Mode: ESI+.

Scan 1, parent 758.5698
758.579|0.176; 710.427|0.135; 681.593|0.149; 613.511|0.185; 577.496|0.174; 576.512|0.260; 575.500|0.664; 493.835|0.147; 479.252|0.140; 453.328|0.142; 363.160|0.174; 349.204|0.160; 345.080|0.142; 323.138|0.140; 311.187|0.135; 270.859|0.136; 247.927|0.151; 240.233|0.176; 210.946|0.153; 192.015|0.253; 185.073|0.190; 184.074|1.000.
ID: [M+H]+ of PC 34:2, C42H80NO8P (rule-based lipid annotation). Only the total of carbons and double bonds is known. Retention 414 s.
Assigned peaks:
- 184.074: C5H15NO4P+
- 240.233: C15H30NO+
- 311.187: C17H27O5+
- 349.204: C23H27NO2+•
- 575.500: C37H67O4+

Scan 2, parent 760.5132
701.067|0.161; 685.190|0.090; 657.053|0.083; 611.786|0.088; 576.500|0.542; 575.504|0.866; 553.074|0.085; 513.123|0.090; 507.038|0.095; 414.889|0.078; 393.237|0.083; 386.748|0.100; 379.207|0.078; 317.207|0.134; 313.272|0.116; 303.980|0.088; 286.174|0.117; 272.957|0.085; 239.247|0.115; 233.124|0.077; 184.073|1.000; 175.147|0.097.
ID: Fragments are those of a phosphatidylserine. Mass fits PS 34:2, C40H74NO10P, as [M+H]+. Retention 415 s.
Assigned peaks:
- 175.147: C13H19+
- 313.272: C19H37O3+
- 575.504: C37H67O4+
- 576.500: C36H66NO4+

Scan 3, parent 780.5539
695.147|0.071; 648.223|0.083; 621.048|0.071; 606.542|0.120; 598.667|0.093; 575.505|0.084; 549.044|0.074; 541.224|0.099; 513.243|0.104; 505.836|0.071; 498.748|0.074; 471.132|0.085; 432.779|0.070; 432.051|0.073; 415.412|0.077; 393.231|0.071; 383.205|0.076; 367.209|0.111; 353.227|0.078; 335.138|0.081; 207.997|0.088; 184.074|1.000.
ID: phosphatidylcholine; PC 36:5; C44H78NO8P; [M+H]+. Sum composition; the individual chains are not resolved. Retention 417 s.
Assigned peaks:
- 353.227: C27H29+

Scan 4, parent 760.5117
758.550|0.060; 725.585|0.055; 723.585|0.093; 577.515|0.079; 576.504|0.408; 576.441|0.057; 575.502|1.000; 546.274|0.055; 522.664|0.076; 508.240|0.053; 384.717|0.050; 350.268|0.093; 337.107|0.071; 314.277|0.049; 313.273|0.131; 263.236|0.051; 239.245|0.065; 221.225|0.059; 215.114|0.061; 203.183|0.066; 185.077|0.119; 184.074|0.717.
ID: [M+H]+ of PS 34:2, C40H74NO10P (rule-based lipid annotation). Only the total of carbons and double bonds is known. Retention 444 s.
Assigned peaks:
- 263.236: C18H31O+
- 313.273: C19H37O3+
- 337.107: C20H17O5+
- 350.268: C21H36NO3+
- 575.502: C37H67O4+
- 576.441: C38H58NO3+

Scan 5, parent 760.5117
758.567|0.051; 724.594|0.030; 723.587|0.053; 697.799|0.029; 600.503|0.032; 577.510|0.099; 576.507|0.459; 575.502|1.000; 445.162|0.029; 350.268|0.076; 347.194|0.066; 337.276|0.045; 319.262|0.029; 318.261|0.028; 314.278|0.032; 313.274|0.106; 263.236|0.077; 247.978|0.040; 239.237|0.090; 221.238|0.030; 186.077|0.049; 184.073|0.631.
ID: Lipid: PS 34:2 (C40H74NO10P, [M+H]+). Retention 461 s.
Assigned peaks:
- 239.237: C16H31O+
- 263.236: C18H31O+
- 313.274: C19H37O3+
- 350.268: C21H36NO3+
- 575.502: C37H67O4+

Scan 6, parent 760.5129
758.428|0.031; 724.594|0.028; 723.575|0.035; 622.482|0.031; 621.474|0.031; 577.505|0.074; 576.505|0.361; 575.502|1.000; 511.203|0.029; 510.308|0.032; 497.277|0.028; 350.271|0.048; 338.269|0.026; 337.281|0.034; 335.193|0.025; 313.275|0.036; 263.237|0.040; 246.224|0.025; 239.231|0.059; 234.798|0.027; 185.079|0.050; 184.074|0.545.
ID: phosphatidylserine; PS 34:2; C40H74NO10P; [M+H]+. Sum composition; the individual chains are not resolved. Retention 463 s.
Assigned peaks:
- 575.502: C37H67O4+

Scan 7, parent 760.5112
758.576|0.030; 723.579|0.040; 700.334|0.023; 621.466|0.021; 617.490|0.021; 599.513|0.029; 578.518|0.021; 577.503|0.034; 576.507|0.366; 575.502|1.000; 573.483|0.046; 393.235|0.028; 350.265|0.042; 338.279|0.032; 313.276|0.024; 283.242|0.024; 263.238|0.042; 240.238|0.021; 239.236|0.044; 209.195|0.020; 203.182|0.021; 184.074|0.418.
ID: Level 3: PS 34:2 | C40H74NO10P | [M+H]+. Retention 464 s.
Assigned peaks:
- 239.236: C16H31O+
- 575.502: C37H67O4+

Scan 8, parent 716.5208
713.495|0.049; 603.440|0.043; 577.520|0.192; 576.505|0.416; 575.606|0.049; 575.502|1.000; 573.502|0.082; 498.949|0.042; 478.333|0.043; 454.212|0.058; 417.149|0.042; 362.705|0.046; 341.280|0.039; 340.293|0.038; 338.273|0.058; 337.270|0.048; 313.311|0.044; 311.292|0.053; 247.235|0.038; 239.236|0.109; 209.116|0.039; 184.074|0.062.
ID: Composition C39H75NO8P+; not identified further. Likely class: Glycerophospholipids. Retention 468 s.
Assigned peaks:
- 239.236: C16H31O+
- 313.311: C20H41O2+
- 573.502: C34H70O4P+
- 575.502: C37H67O4+
- 577.520: C37H69O4+

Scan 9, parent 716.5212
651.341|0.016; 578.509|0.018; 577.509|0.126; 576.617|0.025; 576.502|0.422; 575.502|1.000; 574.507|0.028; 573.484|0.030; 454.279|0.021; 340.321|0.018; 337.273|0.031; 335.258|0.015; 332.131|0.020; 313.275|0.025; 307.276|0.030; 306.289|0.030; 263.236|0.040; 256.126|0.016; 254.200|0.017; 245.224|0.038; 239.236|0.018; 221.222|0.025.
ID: phosphatidylethanolamine; PE 34:2; C39H74NO8P; [M+H]+. Retention 474 s.
Assigned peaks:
- 263.236: C18H31O+
- 575.502: C37H67O4+

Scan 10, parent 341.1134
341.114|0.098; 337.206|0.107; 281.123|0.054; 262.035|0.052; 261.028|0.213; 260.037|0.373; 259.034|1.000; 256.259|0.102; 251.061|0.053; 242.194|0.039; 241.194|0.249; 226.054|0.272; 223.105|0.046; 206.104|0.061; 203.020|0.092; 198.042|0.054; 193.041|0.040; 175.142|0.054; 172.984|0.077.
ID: No annotation. Retention 489 s.

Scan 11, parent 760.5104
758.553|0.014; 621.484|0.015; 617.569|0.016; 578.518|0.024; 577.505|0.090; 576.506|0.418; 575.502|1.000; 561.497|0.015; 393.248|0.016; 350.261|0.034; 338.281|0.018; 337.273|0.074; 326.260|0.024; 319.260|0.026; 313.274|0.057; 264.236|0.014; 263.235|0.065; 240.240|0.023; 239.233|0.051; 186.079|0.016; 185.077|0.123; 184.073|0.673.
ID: PS 34:2, C40H74NO10P, [M+H]+; phosphatidylserine by its class-specific fragments. Only the total of carbons and double bonds is known. Retention 494 s.
Assigned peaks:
- 313.274: C19H37O3+
- 337.273: C21H37O3+
- 575.502: C37H67O4+

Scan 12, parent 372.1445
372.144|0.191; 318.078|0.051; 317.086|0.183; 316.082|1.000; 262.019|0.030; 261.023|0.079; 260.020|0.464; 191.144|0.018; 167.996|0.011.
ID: C21H26NOS2+; most likely C21H25NOS2 as [M+H]+. No structure assigned. Retention 515 s.
Structure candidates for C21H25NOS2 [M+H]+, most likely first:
- CC(C)(C)c1cc(Sc2nc3ccccc3s2)cc(C(C)(C)C)c1O (in silico): 0.19
- CC(C)(C)c1cc(Sc2nc3ccccc3s2)c(O)c(C(C)(C)C)c1 (in silico): 0.04
- other: 0.77
Assigned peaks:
- 260.020: C13H10NOS2+
- 316.082: C17H18NOS2+
- 372.144: C21H26NOS2+ precursor

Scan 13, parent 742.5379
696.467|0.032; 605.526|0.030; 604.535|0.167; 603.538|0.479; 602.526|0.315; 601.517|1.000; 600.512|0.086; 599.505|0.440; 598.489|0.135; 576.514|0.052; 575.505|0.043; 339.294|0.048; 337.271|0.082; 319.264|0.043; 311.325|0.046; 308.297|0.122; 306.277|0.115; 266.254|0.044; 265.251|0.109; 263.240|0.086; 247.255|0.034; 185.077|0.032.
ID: Level 3: PE 36:3 | C41H76NO8P | [M+H]+. Only the total of carbons and double bonds is known. Retention 518 s.
Assigned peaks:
- 265.251: C18H33O+
- 319.264: C21H35O2+
- 576.514: C40H66NO+
- 599.505: C39H67O4+
- 600.512: C35H71NO4P+
- 601.517: C39H69O4+
- 602.526: C35H73NO4P+

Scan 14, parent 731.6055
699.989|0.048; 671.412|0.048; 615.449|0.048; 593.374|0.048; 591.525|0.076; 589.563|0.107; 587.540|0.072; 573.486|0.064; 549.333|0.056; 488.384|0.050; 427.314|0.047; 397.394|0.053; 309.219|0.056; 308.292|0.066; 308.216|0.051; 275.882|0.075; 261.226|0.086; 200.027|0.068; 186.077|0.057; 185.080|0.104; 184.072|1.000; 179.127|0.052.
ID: Lipid: SM 36:1;O2 (C41H83N2O6P, [M+H]+). Sum composition; the individual chains are not resolved. Retention 539 s.
Assigned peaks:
- 184.072: C5H15NO4P+
- 309.219: C15H34O4P+
- 488.384: C27H55NO4P+

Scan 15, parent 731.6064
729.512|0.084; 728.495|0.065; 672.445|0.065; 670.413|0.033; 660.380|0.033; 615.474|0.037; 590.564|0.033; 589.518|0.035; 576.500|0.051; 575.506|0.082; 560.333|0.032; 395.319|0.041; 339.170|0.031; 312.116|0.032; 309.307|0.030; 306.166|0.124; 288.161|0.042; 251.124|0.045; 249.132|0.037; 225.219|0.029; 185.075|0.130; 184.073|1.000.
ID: SM 36:1;O2, C41H83N2O6P, [M+H]+; sphingomyelin by its class-specific fragments. Retention 551 s.
Assigned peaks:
- 184.073: C5H15NO4P+

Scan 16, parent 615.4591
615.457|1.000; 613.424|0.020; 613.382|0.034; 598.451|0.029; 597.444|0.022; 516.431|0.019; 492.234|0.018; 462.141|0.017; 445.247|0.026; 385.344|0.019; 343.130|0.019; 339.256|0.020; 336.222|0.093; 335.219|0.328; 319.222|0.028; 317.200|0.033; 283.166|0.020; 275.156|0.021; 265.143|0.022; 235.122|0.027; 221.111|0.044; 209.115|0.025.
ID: Composition C36H64NaO6+; not identified further. Retention 551 s.
Assigned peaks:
- 209.115: C10H18NaO3+
- 265.143: C15H21O4+
- 283.166: C17H24NaO2+
- 335.219: C18H32NaO4+
- 385.344: C25H46NaO+
- 615.457: C36H64NaO6+ precursor

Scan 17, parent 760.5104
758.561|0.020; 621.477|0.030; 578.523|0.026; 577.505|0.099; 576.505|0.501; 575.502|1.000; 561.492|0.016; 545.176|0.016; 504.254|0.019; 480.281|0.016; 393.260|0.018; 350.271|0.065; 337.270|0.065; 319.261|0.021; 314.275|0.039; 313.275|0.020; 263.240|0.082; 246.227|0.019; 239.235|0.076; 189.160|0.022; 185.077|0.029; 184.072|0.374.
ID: [M+H]+ of PS 34:2, C40H74NO10P (rule-based lipid annotation). Sum composition; the individual chains are not resolved. Retention 555 s.
Assigned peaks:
- 575.502: C37H67O4+

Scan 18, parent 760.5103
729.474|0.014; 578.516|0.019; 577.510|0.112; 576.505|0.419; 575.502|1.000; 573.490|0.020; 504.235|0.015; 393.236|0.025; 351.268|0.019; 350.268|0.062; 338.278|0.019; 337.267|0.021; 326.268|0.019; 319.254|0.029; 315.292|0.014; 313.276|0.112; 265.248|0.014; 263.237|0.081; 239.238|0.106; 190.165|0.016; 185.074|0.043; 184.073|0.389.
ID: phosphatidylserine; PS 34:2; C40H74NO10P; [M+H]+. Sum composition; the individual chains are not resolved. Retention 556 s.
Assigned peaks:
- 239.238: C16H31O+
- 263.237: C18H31O+
- 313.276: C22H35N+•
- 350.268: C21H36NO3+
- 575.502: C37H67O4+

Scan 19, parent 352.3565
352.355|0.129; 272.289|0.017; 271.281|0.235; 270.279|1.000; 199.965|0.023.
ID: C23H46NO+; most likely C23H45NO as [M+H]+. No structure assigned. Retention 559 s.
Structure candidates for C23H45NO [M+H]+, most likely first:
- N-cyclohexylheptadecanamide, CCCCCCCCCCCCCCCCC(=O)NC1CCCCC1: 0.25
- CCCCCCCCCCCCCCCC(=O)N(C)C1CCCCC1 (in silico): 0.04
- other: 0.71
Assigned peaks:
- 270.279: C17H36NO+
- 352.355: C23H46NO+ precursor

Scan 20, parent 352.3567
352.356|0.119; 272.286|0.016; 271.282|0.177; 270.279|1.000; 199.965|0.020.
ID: C23H46NO+; most likely C23H45NO as [M+H]+. No structure assigned. Retention 564 s.
Structure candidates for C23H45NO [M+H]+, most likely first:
- N-cyclohexylheptadecanamide, CCCCCCCCCCCCCCCCC(=O)NC1CCCCC1: 0.25
- CCCCCCCCCCCCCCCC(=O)N(C)C1CCCCC1 (in silico): 0.04
- other: 0.71
Assigned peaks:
- 270.279: C17H36NO+
- 352.356: C23H46NO+ precursor

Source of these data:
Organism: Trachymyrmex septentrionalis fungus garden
MS platform: maXis
Extract: dichloromethane/methanol
Method: C18 reversed phase, ESI, maXis Q-TOF
Material: fungus garden
Dataset: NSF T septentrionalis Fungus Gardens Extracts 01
